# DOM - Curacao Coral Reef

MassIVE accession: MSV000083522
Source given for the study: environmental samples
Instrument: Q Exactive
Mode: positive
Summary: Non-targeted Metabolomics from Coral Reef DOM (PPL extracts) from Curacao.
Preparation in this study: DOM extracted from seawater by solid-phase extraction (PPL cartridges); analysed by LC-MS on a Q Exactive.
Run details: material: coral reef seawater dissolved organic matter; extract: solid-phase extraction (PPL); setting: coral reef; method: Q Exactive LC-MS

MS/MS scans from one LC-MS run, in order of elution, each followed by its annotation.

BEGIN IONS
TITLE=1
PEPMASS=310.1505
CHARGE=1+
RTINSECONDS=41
87.0442 14 C4H7O2+
116.0708 11 C5H10NO2+
121.0284 16 C7H5O2+
130.0864 27 C6H12NO2+
167.0338 11 C8H7O4+
274.0941 13
274.1271 13
278.1241 21 C11H20NO7+
292.1387 52 C12H22NO7+
310.1489 100 precursor
END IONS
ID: Ion formula C12H24NO8+; adduct and structure open.

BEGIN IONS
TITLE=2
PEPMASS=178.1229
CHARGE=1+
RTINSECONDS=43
80.0497 38 C5H6N+
91.0543 13 C7H7+
105.0336 3 C7H5O+
118.8804 7
119.0492 46 C8H7O+
146.0814 2
149.0234 2
150.0267 7
172.9412 2
178.1227 100 precursor
END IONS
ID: Ion C11H16NO+, likely [M+H]+ of C11H15NO; structure open.

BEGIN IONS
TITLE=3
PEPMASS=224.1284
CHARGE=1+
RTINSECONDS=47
79.0545 9 C6H7+
91.0542 5 C7H7+
93.0700 33 C7H9+
97.0285 10 C5H5O2+
121.0649 21 C8H9O+
149.0234 8
150.0268 17
165.0548 46 C9H9O3+
182.9027 5
224.1283 100 precursor
END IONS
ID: Ion formula C12H18NO3+; adduct and structure open.

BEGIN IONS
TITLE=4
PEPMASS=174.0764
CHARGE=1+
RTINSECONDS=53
86.0602 16 C4H8NO+
88.0758 10 C4H10NO+
96.0444 23 C5H6NO+
100.0393 12 C4H6NO2+
114.0550 22 C5H8NO2+
128.0706 100 C6H10NO2+
132.0656 60 C5H10NO3+
142.0499 15 C6H8NO3+
156.0656 27 C7H10NO3+
174.0764 12 precursor
END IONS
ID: Ion C7H12NO4+, likely [M+H]+ of C7H11NO4; structure open. Likely class: Carboxylic acids and derivatives.

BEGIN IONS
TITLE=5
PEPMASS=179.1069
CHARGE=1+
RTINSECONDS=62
80.0497 4
81.0449 4
81.0529 4
95.0856 2 C7H11+
122.0727 5 C8H10O+•
133.1010 2 C10H13+
136.0882 5 C9H12O+•
137.0962 2 C9H13O+
161.0962 18 C11H13O+
179.1062 100 precursor
END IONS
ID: Ion formula C11H15O2+; adduct and structure open.

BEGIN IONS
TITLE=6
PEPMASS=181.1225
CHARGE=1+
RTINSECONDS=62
85.0286 22 C4H5O2+
89.0235 15
89.0598 11
111.9684 3
117.0547 64
123.0805 100 C8H11O+
135.0474 10
149.0268 6
163.0869 3
181.1214 16 precursor
END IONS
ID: Ion formula C11H17O2+; adduct and structure open.

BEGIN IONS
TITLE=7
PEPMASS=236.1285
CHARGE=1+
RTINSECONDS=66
111.0441 1 C6H7O2+
159.0653 2
176.1066 4 C11H14NO+
190.0860 1 C11H12NO2+
190.1225 2 C12H16NO+
192.1018 1 C11H14NO2+
204.0867 2
218.0816 2
218.1171 5 C13H16NO2+
236.1285 100 precursor
END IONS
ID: Ion formula C13H18NO3+; adduct and structure open.

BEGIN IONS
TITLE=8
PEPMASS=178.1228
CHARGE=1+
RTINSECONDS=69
80.0498 13 C5H6N+
91.0544 3 C7H7+
99.0442 3
101.0597 4
105.0335 3 C7H5O+
119.0492 7 C8H7O+
149.0234 3
150.0269 8
160.1122 4 C11H14N+
178.1227 100 precursor
END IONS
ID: Ion formula C11H16NO+; adduct and structure open.

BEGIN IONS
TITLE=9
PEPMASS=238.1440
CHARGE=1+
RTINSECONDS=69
99.0442 10 C5H7O2+
119.0493 10 C8H7O+
143.0706 5 C7H11O3+
153.0549 7 C8H9O3+
171.0653 16
179.0704 24 C10H11O3+
185.0809 4
220.0967 10
220.1329 5 C13H18NO2+
238.1440 100 precursor
END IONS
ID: Ion formula C13H20NO3+; adduct and structure open.

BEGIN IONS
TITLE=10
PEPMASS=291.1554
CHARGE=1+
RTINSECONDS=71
88.0758 19 C4H10NO+
137.0710 35 C7H9N2O+
151.0867 10 C8H11N2O+
169.0973 81 C8H13N2O2+
179.0816 79 C9H11N2O2+
181.0973 20 C9H13N2O2+
193.0974 100 C10H13N2O2+
211.1079 37 C10H15N2O3+
231.1346 9 C10H19N2O4+
249.1445 44 C10H21N2O5+
END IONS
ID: Ion C12H23N2O6+, likely [M+H]+ of C12H22N2O6; structure open.

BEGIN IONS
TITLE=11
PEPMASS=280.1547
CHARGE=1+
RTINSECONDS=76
83.0857 1 C6H11+
100.1121 5 C6H14N+
220.1335 1 C13H18NO2+
234.1125 1 C13H16NO3+
234.1490 1 C14H20NO2+
244.0972 1
262.1039 3
262.1454 2
263.1036 1
280.1552 100 precursor
END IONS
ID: Ion formula C15H22NO4+; adduct and structure open.

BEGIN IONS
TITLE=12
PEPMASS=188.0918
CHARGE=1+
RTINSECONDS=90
84.0446 7 C4H6NO+
86.0602 17 C4H8NO+
96.0445 16 C5H6NO+
111.0442 9 C6H7O2+
114.0551 35 C5H8NO2+
128.0706 100 C6H10NO2+
146.0812 76 C6H12NO3+
156.0655 37 C7H10NO3+
170.0815 9 C8H12NO3+
188.0917 11 precursor
END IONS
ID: Ion formula C8H14NO4+; adduct and structure open.

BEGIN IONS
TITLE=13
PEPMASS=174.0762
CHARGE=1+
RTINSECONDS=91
86.0602 7 C4H8NO+
88.0757 4 C4H10NO+
96.0444 11 C5H6NO+
100.0393 45 C4H6NO2+
114.0549 13 C5H8NO2+
128.0706 27 C6H10NO2+
132.0656 100 C5H10NO3+
142.0500 35 C6H8NO3+
156.0656 11 C7H10NO3+
174.0783 8 precursor
END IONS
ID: Ion C7H12NO4+, likely [M+H]+ of C7H11NO4; structure open.

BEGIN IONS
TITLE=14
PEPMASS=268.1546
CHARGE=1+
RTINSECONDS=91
100.0757 2 C5H10NO+
124.1121 1 C8H14N+
194.1173 2 C11H16NO2+
208.1325 5 C12H18NO2+
222.1242 2 C13H18O3+•
222.1498 1 C13H20NO2+
250.0713 1
250.1075 2
250.1458 2
268.1551 100 precursor
END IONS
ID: Ion formula C14H22NO4+; adduct and structure open.

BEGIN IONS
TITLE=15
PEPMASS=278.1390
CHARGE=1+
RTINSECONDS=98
111.0441 2 C6H7O2+
204.1026 1 C12H14NO2+
218.1178 2 C13H16NO2+
232.0969 1 C13H14NO3+
232.1336 3 C14H18NO2+
260.0916 2
260.1290 4 C15H18NO3+
260.1649 2
261.1237 2
278.1397 100 precursor
END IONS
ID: Ion formula C15H20NO4+; adduct and structure open.

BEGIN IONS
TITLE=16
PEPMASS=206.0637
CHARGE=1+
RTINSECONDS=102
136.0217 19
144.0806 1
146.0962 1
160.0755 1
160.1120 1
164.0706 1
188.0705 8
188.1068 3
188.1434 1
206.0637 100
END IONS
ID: Unknown.

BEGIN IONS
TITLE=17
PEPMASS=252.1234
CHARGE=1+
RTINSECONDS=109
206.1177 2
216.1030 4
234.0753 3
234.1128 100 C13H16NO3+
234.1506 3
252.1239 26 precursor
END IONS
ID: Ion formula C13H18NO4+; adduct and structure open.

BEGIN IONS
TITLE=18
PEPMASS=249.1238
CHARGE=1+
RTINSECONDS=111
144.0809 6 C10H10N+
158.0967 11 C11H12N+
170.0968 2 C12H12N+
172.0998 9 C11H12N2+•
187.1232 44 C12H15N2+
202.0865 10 C12H12NO2+
203.1188 3 C12H15N2O+
213.1025 9 C13H13N2O+
231.1133 21 C13H15N2O2+
249.1244 100 precursor
END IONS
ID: Ion formula C13H17N2O3+; adduct and structure open.

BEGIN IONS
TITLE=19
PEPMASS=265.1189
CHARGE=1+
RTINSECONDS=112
174.0789 4 C10H10N2O+•
175.0871 2 C10H11N2O+
179.0818 3 C9H11N2O2+
203.1176 3 C12H15N2O+
219.1143 2
221.1298 2
229.0976 7 C13H13N2O2+
247.1082 25 C13H15N2O3+
247.1444 4
265.1198 100 precursor
END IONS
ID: Ion formula C13H17N2O4+; adduct and structure open.

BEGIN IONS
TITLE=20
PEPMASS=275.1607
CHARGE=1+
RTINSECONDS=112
139.0868 100 C7H11N2O+
140.0706 4 C7H10NO2+
154.0865 24 C8H12NO2+
163.0869 29 C9H11N2O+
181.0974 44 C9H13N2O2+
183.1132 8 C9H15N2O2+
201.1240 7 C9H17N2O3+
215.1396 12 C10H19N2O3+
233.1500 21 C10H21N2O4+
257.1498 3
END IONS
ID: Ion formula C12H23N2O5+; adduct and structure open.

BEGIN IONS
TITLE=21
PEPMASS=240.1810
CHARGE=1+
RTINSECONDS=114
89.0599 55 C4H9O2+
103.0391 32 C4H7O3+
133.0861 33
177.1120 8 C8H17O4+
180.1384 15
194.0815 7
195.1230 100 C8H19O5+
222.0766 7
222.1110 9
222.1479 19
END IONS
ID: Ion C10H26NO5+, likely [M+NH4]+ of C10H22O5; structure open.
Possible structures for C10H22O5 [M+NH4]+ (probability): 3,6,9,12-Tetraoxatetradecan-1-ol, CCOCCOCCOCCOCCO 0.43; something else 0.57

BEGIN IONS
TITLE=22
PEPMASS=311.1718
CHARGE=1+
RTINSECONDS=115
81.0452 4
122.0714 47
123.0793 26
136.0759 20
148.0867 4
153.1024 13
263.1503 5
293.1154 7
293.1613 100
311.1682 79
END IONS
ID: Unknown.

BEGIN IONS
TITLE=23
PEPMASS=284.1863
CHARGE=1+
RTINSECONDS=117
89.0599 2
104.0263 2
188.0478 2
226.1441 21 C12H20NO3+
248.0930 2
266.1030 3
266.1365 2
266.1750 9 C15H24NO3+
267.1340 2
284.1861 100 precursor
END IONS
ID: Ion formula C15H26NO4+; adduct and structure open.

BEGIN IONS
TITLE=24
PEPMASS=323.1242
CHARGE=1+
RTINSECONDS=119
122.0602 7 C7H8NO+
164.0705 4 C9H10NO2+
259.1072 5 C14H15N2O3+
261.1261 7
277.1189 8 C14H17N2O4+
287.1028 13 C15H15N2O4+
305.1136 27 C15H17N2O5+
305.1514 11
306.0986 5
323.1244 100 precursor
END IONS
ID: Ion formula C15H19N2O6+; adduct and structure open.

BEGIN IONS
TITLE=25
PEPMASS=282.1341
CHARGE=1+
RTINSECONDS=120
88.0395 21 C3H6NO2+
170.0811 12 C8H12NO3+
178.0864 12 C10H12NO2+
194.1175 8 C11H16NO2+
224.0918 10 C11H14NO4+
236.1284 25 C13H18NO3+
264.0852 8
264.1233 10 C14H18NO4+
264.1647 9
282.1348 100 precursor
END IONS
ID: Ion C14H20NO5+, likely [M+H]+ of C14H19NO5; structure open.

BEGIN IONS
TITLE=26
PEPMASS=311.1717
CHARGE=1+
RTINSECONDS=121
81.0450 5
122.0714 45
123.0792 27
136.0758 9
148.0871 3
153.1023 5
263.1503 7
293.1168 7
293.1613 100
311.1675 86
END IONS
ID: No annotation.

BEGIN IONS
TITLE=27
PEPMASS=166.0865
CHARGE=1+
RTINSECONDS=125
120.0446 6 C7H6NO+
122.0601 4 C7H8NO+
123.0680 7 C7H9NO+•
124.0760 11 C7H10NO+
134.0967 5
138.0915 13 C8H12NO+
140.0708 3 C7H10NO2+
148.1123 8
151.0630 16 C8H9NO2+•
166.0864 100 precursor
END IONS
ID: Ion formula C9H12NO2+; adduct and structure open.

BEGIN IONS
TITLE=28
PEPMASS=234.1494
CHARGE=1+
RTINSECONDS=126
111.0443 1 C6H7O2+
181.0862 1
188.1072 16 C12H14NO+
190.1227 3 C12H16NO+
199.0967 1
206.1169 2 C12H16NO2+
216.0487 1
216.1016 5
216.1378 3 C14H18NO+
234.1491 100 precursor
END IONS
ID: Ion formula C14H20NO2+; adduct and structure open.

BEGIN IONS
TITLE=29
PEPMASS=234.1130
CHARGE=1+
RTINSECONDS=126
111.0442 1 C6H7O2+
162.0913 1 C10H12NO+
181.0861 1 C10H13O3+
188.1070 20 C12H14NO+
190.1228 4 C12H16NO+
199.0966 1
206.1170 3 C12H16NO2+
216.1018 6 C13H14NO2+
216.1380 3
234.1126 100 precursor
END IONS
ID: Ion formula C13H16NO3+; adduct and structure open.

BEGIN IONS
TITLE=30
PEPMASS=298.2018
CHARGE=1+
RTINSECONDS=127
80.0497 7 C5H6N+
83.0858 7 C6H11+
88.0394 7 C3H6NO2+
95.0856 8 C7H11+
126.0551 29 C6H8NO2+
137.0964 11 C9H13O+
168.1021 31 C9H14NO2+
186.1127 64 C9H16NO3+
280.1908 44 C16H26NO3+
298.2017 100 precursor
END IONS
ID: Ion formula C16H28NO4+; adduct and structure open.
